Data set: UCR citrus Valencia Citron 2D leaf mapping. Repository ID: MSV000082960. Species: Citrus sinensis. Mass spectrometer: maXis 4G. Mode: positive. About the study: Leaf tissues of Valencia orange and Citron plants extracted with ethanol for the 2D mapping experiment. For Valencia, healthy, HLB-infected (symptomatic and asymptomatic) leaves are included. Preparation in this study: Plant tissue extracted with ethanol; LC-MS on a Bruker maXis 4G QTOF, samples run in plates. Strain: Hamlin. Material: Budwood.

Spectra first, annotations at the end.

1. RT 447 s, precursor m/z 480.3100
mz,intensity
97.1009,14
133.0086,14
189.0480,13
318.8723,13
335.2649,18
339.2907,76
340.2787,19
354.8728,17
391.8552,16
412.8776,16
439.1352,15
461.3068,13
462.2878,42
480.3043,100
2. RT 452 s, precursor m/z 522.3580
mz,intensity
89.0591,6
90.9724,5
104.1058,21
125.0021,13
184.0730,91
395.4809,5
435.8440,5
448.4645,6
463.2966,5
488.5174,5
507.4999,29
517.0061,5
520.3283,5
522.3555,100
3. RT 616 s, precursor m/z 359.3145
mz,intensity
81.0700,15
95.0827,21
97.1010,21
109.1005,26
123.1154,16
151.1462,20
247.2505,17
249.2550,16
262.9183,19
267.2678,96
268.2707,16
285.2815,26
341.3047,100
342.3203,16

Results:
1 (480.3100): Fragments are those of a lysophosphatidylethanolamine. Mass fits LPE 18:1, C23H46NO7P, as [M+H]+.
Fragment ions: 480.3043: C23H47NO7P+ precursor | 339.2907: C21H39O3+ (loss of C2H8NO4P) | 97.1009: C7H13+
2 (522.3580): Lipid: LPC 18:1 (C26H52NO7P, [M+H]+).
Fragment ions: 522.3555: C26H53NO7P+ precursor | 184.0730: C5H15NO4P+ | 104.1058: C5H14NO+
3 (359.3145): The ion is C21H43O4+.
Fragment ions: 341.3047: C21H41O3+ (loss of H2O) | 267.2678: C18H35O+ (loss of C3H8O3) | 249.2550: C18H33+ (loss of C3H10O4) | 123.1154: C9H15+ | 109.1005: C8H13+ | 97.1010: C7H13+ | 81.0700: C6H9+
